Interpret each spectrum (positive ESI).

{"title": "F1", "chargeState": "1+", "precursorMz": 884.7687, "peaks": [[884.7749, 1000, "C56H102NO6+ precursor"], [611.5565, 329, "C38H75O5+"], [563.5021, 279, "C36H67O4+"], [625.5306, 231], [849.7887, 210], [551.5015, 206, "C35H67O4+"], [867.7536, 166], [537.5145, 158], [802.6965, 63, "C51H94O6+•"], [313.2719, 62, "C19H37O3+"], [599.5006, 47, "C39H67O4+"], [287.2358, 34, "C20H31O+"], [585.4834, 34, "C38H65O4+"], [387.3090, 26, "C22H43O5+"], [565.5178, 25, "C36H69O4+"], [597.4868, 24, "C39H65O4+"], [269.2249, 21, "C20H29+"], [203.1776, 19, "C15H23+"], [613.5169, 15, "C40H69O4+"], [239.2355, 13], [299.2551, 12]]}
Assignment: The ion is C56H102NO6+. (p = 0.92). Elutes at 615 s.

{"title": "F2", "chargeState": "1+", "precursorMz": 898.7850, "peaks": [[898.7806, 1000, "C57H104NO6+ precursor"], [625.5150, 966, "C41H69O4+"], [577.5150, 781, "C37H69O4+"], [881.7543, 728, "C57H101O6+ loss of NH3"], [551.4995, 637, "C35H67O4+"], [599.5004, 402, "C39H67O4+"], [313.2617, 305], [287.2364, 205, "C20H31O+"], [269.2261, 133, "C20H29+"], [203.1789, 117, "C15H23+"], [627.5330, 103, "C41H71O4+"], [339.2882, 98, "C21H39O3+"], [597.4853, 83, "C39H65O4+"], [295.2417, 83, "C22H31+"], [863.7424, 63, "C57H99O5+ loss of H2O + NH3"], [895.9113, 60], [201.1636, 56, "C15H21+"], [239.2365, 51, "C16H31O+"], [369.2777, 43, "C25H37O2+"], [215.1789, 39, "C16H23+"]]}
Assignment: The ion is C57H104NO6+. (p = 1.00). Elutes at 620 s.

{"title": "F3", "chargeState": "1+", "precursorMz": 720.6467, "peaks": [[720.6458, 1000, "C45H86NO5+ precursor"], [685.6105, 706, "C45H81O4+ loss of H2O + NH3"], [579.5331, 245, "C37H71O4+ loss of C8H15NO"], [605.5480, 241, "C39H73O4+ loss of C6H13NO"], [703.6229, 227, "C45H83O5+ loss of NH3"], [421.3667, 202, "C27H49O3+"], [339.2894, 185, "C21H39O3+"], [423.3823, 67, "C27H51O3+"], [341.3037, 60, "C21H41O3+"], [419.3527, 54, "C27H47O3+"], [184.0729, 54], [337.2723, 47, "C21H37O3+"]]}
Assignment: diacylglycerol; DG 18:1_24:2; C45H82O5; [M+NH4]+. Elutes at 539 s.

{"title": "F4", "chargeState": "1+", "precursorMz": 628.6011, "peaks": [[628.6023, 1000, "C42H78NO2+ precursor"], [264.2678, 295, "C18H34N+"], [262.2518, 100, "C18H32N+"], [610.5884, 99, "C42H76NO+ loss of H2O"], [282.2793, 43, "C18H36NO+"], [593.5413, 33], [252.2675, 27, "C17H34N+"], [598.5932, 17, "C41H76NO+ loss of CH2O"], [280.2637, 13, "C18H34NO+"], [328.2905, 10]]}
Assignment: The ion is C42H78NO2+. (p = 0.99). Elutes at 485 s.

{"title": "F5", "chargeState": "1+", "precursorMz": 804.7031, "peaks": [[804.7078, 1000, "C50H94NO6+ precursor"], [413.2662, 184, "C26H37O4+"], [786.7679, 181], [414.2682, 175], [533.4579, 138, "C34H61O4+"], [522.5219, 74, "C34H68NO2+"], [547.4746, 68, "C35H63O4+"], [264.2681, 36, "C18H34N+"], [507.4395, 36, "C32H59O4+"], [549.4957, 36], [535.4740, 35, "C34H63O4+"], [502.4970, 32, "C34H64NO+"], [605.5471, 31, "C39H73O4+ loss of C11H21NO2"], [561.4858, 27, "C36H65O4+"], [531.4331, 23], [744.6152, 18], [521.5149, 17], [559.4563, 16], [566.5493, 15, "C36H72NO3+"], [797.6782, 15], [540.5382, 14], [509.4584, 13, "C32H61O4+"]]}
Assignment: The ion is C50H94NO6+. (p = 0.90). Elutes at 589 s.

{"title": "F6", "chargeState": "1+", "precursorMz": 595.5270, "peaks": [[577.5198, 1000, "C37H69O4+ loss of H2O"], [313.2738, 615, "C19H37O3+"], [339.2895, 491, "C21H39O3+"], [595.5276, 436, "C37H71O5+ precursor"], [265.2700, 96], [264.2676, 80]]}
Assignment: Ion formula probably C37H71O5+. Elutes at 475 s.

{"title": "F7", "chargeState": "1+", "precursorMz": 892.7359, "peaks": [[892.7465, 1000, "C57H98NO6+ precursor"], [547.4708, 184, "C35H63O4+"], [577.5181, 105, "C37H69O4+"], [621.4872, 96, "C41H65O4+"], [619.5238, 84, "C39H71O5+"], [875.7256, 78], [593.5123, 59, "C37H69O5+"], [857.7230, 45, "C57H95NO4+•"], [601.5199, 29, "C39H69O4+"], [827.6620, 29], [575.4993, 28, "C37H67O4+"], [311.2449, 24], [571.4725, 24, "C37H63O4+"], [623.5002, 15, "C41H67O4+"], [625.5178, 14, "C41H69O4+"], [549.4850, 12, "C35H65O4+"], [591.4963, 11, "C37H67O5+"], [575.3794, 10], [647.5022, 8, "C43H67O4+"], [313.2705, 8], [293.2256, 7], [493.3890, 6]]}
Assignment: The ion is C57H98NO6+. (p = 0.98). Elutes at 590 s.

{"title": "F8", "chargeState": "1+", "precursorMz": 716.6156, "peaks": [[716.6190, 1000, "C45H82NO5+ precursor"], [699.5892, 486, "C45H79O5+ loss of NH3"], [630.6193, 310, "C42H80NO2+ loss of C3H2O3"], [681.5794, 254, "C45H77O4+ loss of H2O + NH3"], [648.6276, 146], [341.3019, 123, "C21H41O3+"], [339.2903, 116, "C21H39O3+"], [417.3371, 115, "C27H45O3+"], [415.3200, 77, "C27H43O3+"], [367.3166, 72], [264.2690, 69, "C18H34N+"], [389.3039, 57, "C25H41O3+"], [343.2977, 38, "C24H39O+"], [313.2709, 36, "C19H37O3+"], [443.3459, 27], [315.2702, 24], [612.6144, 20], [601.5024, 18], [600.6060, 17]]}
Assignment: The ion is C45H82NO5+. Class: Glycerolipids. (p = 0.97). Elutes at 505 s.

{"title": "F9", "chargeState": "1+", "precursorMz": 606.6174, "peaks": [[606.6143, 1000, "C40H80NO2+ precursor"], [588.6051, 215, "C40H78NO+ loss of H2O"], [266.2828, 150, "C18H36N+"], [340.3566, 34, "C22H46NO+"], [284.2925, 28, "C18H38NO+"], [340.3749, 18], [589.6030, 16], [254.2831, 13, "C17H36N+"], [588.4726, 11], [589.5438, 9], [444.4506, 8], [339.2964, 7], [546.8929, 6]]}
Assignment: The ion is C40H80NO2+. (p = 1.00). Elutes at 516 s.

{"title": "F10", "chargeState": "1+", "precursorMz": 821.7950, "peaks": [[565.5520, 1000, "C37H73O3+"], [537.5231, 150, "C35H69O3+"], [821.7997, 143, "C53H105O5+ precursor"], [551.5018, 120, "C35H67O4+"], [579.5309, 44, "C37H71O4+"], [550.4996, 38], [549.4717, 34]]}
Assignment: Ion formula probably C53H105O5+. Elutes at 670 s.

{"title": "F11", "chargeState": "1+", "precursorMz": 952.8303, "peaks": [[952.8284, 1000, "C61H110NO6+ precursor"], [605.5481, 164, "C39H73O4+"], [651.5310, 140, "C43H71O4+"], [935.8048, 101, "C61H107O6+ loss of NH3"], [653.5488, 87, "C43H73O4+"], [579.5299, 72, "C37H71O4+"], [679.5615, 61, "C45H75O4+"], [870.7522, 38, "C55H100NO6+ loss of C6H10"], [607.5642, 25, "C39H75O4+"], [313.2523, 21, "C22H33O+"], [631.5626, 19, "C41H75O4+"], [339.2707, 15], [341.3033, 14, "C21H41O3+"], [295.2407, 7, "C22H31+"], [949.7928, 7], [321.2573, 5]]}
Assignment: The ion is C61H110NO6+. (p = 0.99). Elutes at 640 s.

{"title": "F12", "chargeState": "1+", "precursorMz": 800.6120, "peaks": [[659.5954, 1000, "C43H79O4+ loss of C2H8NO4P"], [184.0732, 318, "C5H15NO4P+"]]}
Assignment: The ion is C45H87NO8P+. (p = 1.00). Elutes at 474 s.

{"title": "F13", "chargeState": "1+", "precursorMz": 754.7253, "peaks": [[481.4593, 1000, "C31H61O3+"], [509.4911, 323, "C33H65O3+"], [754.7266, 303, "C47H96NO5+ precursor"], [737.6967, 151, "C47H93O5+ loss of NH3"], [551.5004, 112], [537.5203, 78, "C35H69O3+"], [495.4411, 51]]}
Assignment: Ion formula probably C47H96NO5+. Elutes at 626 s.

{"title": "F14", "chargeState": "1+", "precursorMz": 628.5458, "peaks": [[628.5450, 1000, "C37H74NO6+ precursor"], [355.2826, 240, "C21H39O4+"], [383.3152, 195, "C23H43O4+"], [467.4111, 150, "C29H55O4+ loss of C8H19NO2"], [411.3439, 138, "C25H47O4+"], [523.4707, 101, "C33H63O4+ loss of C4H11NO2"], [593.5372, 65], [439.3791, 55, "C27H51O4+ loss of C10H23NO2"], [551.4993, 50, "C35H67O4+ loss of C2H7NO2"], [495.4412, 42, "C31H59O4+ loss of C6H15NO2"], [309.2828, 28], [264.2635, 18], [611.5533, 15], [610.5704, 14], [327.2514, 14, "C19H35O4+"], [239.2326, 10], [593.5792, 10], [611.3603, 9], [350.3354, 9], [183.1728, 8], [369.2995, 8], [343.2921, 7]]}
Assignment: The ion is C37H74NO6+. (p = 1.00). Elutes at 496 s.

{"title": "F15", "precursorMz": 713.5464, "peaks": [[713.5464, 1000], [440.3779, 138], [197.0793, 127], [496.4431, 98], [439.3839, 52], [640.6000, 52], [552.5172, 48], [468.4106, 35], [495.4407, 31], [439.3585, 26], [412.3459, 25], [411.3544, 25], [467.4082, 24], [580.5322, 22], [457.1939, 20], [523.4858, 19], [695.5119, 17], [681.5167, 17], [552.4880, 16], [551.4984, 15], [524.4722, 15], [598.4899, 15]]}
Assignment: No confident match or formula. Elutes at 569 s.

{"title": "F16", "chargeState": "1+", "precursorMz": 940.8301, "peaks": [[940.8260, 1000, "C60H110NO6+ precursor"], [858.7592, 272, "C55H102O6+•"], [619.5642, 123, "C40H75O4+"], [923.8069, 46, "C60H107O6+ loss of NH3"], [593.5533, 46], [653.5486, 31, "C43H73O4+"], [639.5352, 30, "C42H71O4+"], [625.5140, 24, "C41H69O4+"], [933.7792, 17], [287.2370, 16, "C20H31O+"], [883.7806, 16], [857.7554, 13, "C55H101O6+ loss of C5H9N"], [641.5405, 12], [627.5276, 11], [313.2546, 11], [667.6306, 10], [855.7213, 10], [667.5659, 9], [641.5612, 9]]}
Assignment: C60H110NO6+; most likely C60H106O6 as [M+NH4]+. No structure assigned. (p = 0.97). Elutes at 643 s.

{"title": "F17", "chargeState": "1+", "precursorMz": 690.6001, "peaks": [[690.5974, 1000, "C43H80NO5+ precursor"], [673.5742, 337, "C43H77O5+ loss of NH3"], [341.3044, 243, "C21H41O3+"], [655.5675, 225, "C43H75O4+ loss of H2O + NH3"], [389.3036, 183, "C25H41O3+"], [575.5000, 163, "C37H67O4+ loss of C6H13NO"], [413.2663, 140], [604.6047, 87, "C40H78NO2+ loss of C3H2O3"], [315.2664, 84, "C22H35O+"], [264.2657, 45], [549.4731, 38, "C34H63NO4+•"], [301.1420, 37], [622.6232, 34], [297.2537, 29], [369.3372, 29, "C23H45O3+"], [672.6240, 27], [612.5973, 19], [217.1970, 17], [586.5877, 17, "C40H76NO+ loss of C3H4O4"], [549.4944, 17], [287.2387, 13], [671.3965, 12]]}
Assignment: The ion is C43H80NO5+. Class: Glycerolipids. (p = 1.00). Elutes at 507 s.

{"title": "F18", "chargeState": "1+", "precursorMz": 722.6641, "peaks": [[687.6291, 1000, "C45H83O4+ loss of H2O + NH3"], [722.6694, 961, "C45H88NO5+ precursor"], [423.3839, 203, "C27H51O3+"], [339.2885, 196, "C21H39O3+"], [607.5622, 194, "C39H75O4+ loss of C6H13NO"], [705.4890, 132], [705.6526, 130], [704.6866, 129], [705.7070, 64], [673.6532, 58], [425.3976, 46, "C27H53O3+"], [581.5351, 41], [59.0636, 34], [451.4239, 33], [291.2300, 30]]}
Assignment: Level 3: DG 18:1_24:1 | C45H84O5 | [M+NH4]+. Elutes at 560 s.

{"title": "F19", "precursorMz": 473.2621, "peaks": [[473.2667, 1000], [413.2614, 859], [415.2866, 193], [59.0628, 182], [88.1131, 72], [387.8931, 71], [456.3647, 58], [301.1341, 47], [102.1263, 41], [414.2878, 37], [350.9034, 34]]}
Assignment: Not annotated. Elutes at 591 s.

{"title": "F20", "chargeState": "1+", "precursorMz": 780.7387, "peaks": [[507.4756, 1000, "C33H63O3+"], [535.5049, 826, "C35H67O3+"], [780.7439, 815, "C49H98NO5+ precursor"], [509.4945, 593, "C33H65O3+"], [537.5229, 329, "C35H69O3+"], [521.4622, 183], [763.7053, 134], [481.4569, 115, "C31H61O3+"], [763.7331, 98], [523.4757, 62], [549.4903, 48], [563.5305, 46], [577.5158, 41], [745.6306, 31]]}
Assignment: C49H98NO5+; most likely C49H94O5 as [M+NH4]+. No structure assigned. (p = 0.95). Elutes at 629 s.

{"title": "F21", "chargeState": "1+", "precursorMz": 948.7985, "peaks": [[948.7973, 1000, "C61H106NO6+ precursor"], [603.5319, 202, "C39H71O4+"], [627.5312, 143, "C41H71O4+"], [649.5168, 98, "C43H69O4+"], [931.7648, 74], [647.4999, 27, "C43H67O4+"], [341.3045, 22, "C21H41O3+"], [625.5151, 13, "C41H69O4+"], [311.2349, 12, "C22H31O+"], [269.2259, 12, "C20H29+"], [287.2331, 11], [339.2836, 10], [203.1784, 9, "C15H23+"], [116.1421, 7], [293.2238, 6]]}
Assignment: The ion is C61H106NO6+. (p = 1.00). Elutes at 621 s.

{"title": "F22", "chargeState": "1+", "precursorMz": 894.7505, "peaks": [[894.7555, 1000, "C57H100NO6+ precursor"], [623.5031, 221, "C41H67O4+"], [877.7289, 118, "C57H97O6+ loss of NH3"], [547.4697, 112, "C35H63O4+"], [575.5008, 74, "C37H67O4+"], [573.4862, 56, "C37H65O4+"], [595.4733, 27, "C39H63O4+"], [597.4835, 24, "C39H65O4+"], [311.2568, 21, "C19H35O3+"], [313.2530, 18, "C22H33O+"], [859.7181, 14, "C57H95O5+ loss of H2O + NH3"], [625.5197, 13, "C41H69O4+"], [651.5350, 12, "C43H71O4+"], [621.4910, 12], [649.5186, 11, "C43H69O4+"], [521.4586, 9], [295.2439, 8], [339.2892, 7], [201.1625, 7]]}
Assignment: Level 3: TG 54:7 | C57H96O6 | [M+NH4]+. Sum composition; the individual chains are not resolved. Elutes at 595 s.

{"title": "F23", "chargeState": "1+", "precursorMz": 856.7358, "peaks": [[856.7407, 1000, "C54H98NO6+ precursor"], [535.4720, 154, "C34H63O4+"], [537.4893, 149], [597.4921, 99], [774.6627, 89, "C48H88NO6+ loss of C6H10"], [821.7548, 70], [583.5299, 67, "C36H71O5+"], [839.7199, 59], [523.4719, 47, "C33H63O4+"], [611.5615, 36, "C38H75O5+"], [583.4669, 35, "C38H63O4+"], [509.4889, 33, "C33H65O3+"], [585.4890, 25, "C38H65O4+"], [551.5052, 19], [287.2366, 19, "C20H31O+"], [313.2718, 18, "C19H37O3+"], [599.4961, 18], [285.2227, 18], [625.5367, 15, "C38H73O6+"], [269.2256, 13, "C20H29+"], [299.2591, 13, "C18H35O3+"], [839.7789, 12]]}
Assignment: The ion is C54H98NO6+. (p = 0.99). Elutes at 600 s.

{"title": "F24", "chargeState": "1+", "precursorMz": 882.7867, "peaks": [[625.5163, 1000, "C41H69O4+"], [599.5022, 262, "C39H67O4+"], [537.5216, 237, "C35H69O3+"], [865.7581, 76, "C57H101O5+ loss of NH3"], [597.4846, 72, "C39H65O4+"], [339.2885, 68, "C21H39O3+"], [609.5220, 61, "C41H69O3+"], [240.2675, 34], [626.5192, 31]]}
Assignment: Ion formula probably C57H104NO5+. Elutes at 639 s.

{"title": "F25", "chargeState": "1+", "precursorMz": 982.8788, "peaks": [[982.8783, 1000, "C63H116NO6+ precursor"], [661.6105, 129, "C43H81O4+"], [965.8474, 100, "C63H113O6+ loss of NH3"], [681.5800, 82, "C45H77O4+"], [709.6096, 63, "C47H81O4+"], [683.5993, 33, "C45H79O4+"], [635.5953, 31, "C41H79O4+"], [599.5009, 28, "C39H67O4+"], [607.5606, 21, "C39H75O4+"], [633.5783, 19, "C41H77O4+"], [605.5497, 19, "C39H73O4+"], [625.5135, 18, "C41H69O4+"], [653.5479, 18, "C43H73O4+"], [287.2351, 15, "C20H31O+"], [313.2661, 11], [627.5307, 11, "C41H71O4+"], [655.5666, 9, "C43H75O4+"], [341.2961, 8], [269.2250, 8, "C20H29+"], [203.1783, 7, "C15H23+"], [579.5312, 7, "C37H71O4+"], [423.3829, 7, "C27H51O3+"]]}
Assignment: Lipid: TG 60:5 (C63H112O6, [M+NH4]+). Elutes at 659 s.

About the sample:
Sample origin: Mus musculus
Study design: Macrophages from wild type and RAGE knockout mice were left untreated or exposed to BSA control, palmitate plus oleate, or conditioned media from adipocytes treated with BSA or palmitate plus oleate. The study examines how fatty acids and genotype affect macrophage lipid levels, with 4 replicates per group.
Material: macrophages
Method: QTOF positive mode
Genotype: RAGE knockout
Treatment: adipocyte conditioned medium, palmitate + oleate
Project: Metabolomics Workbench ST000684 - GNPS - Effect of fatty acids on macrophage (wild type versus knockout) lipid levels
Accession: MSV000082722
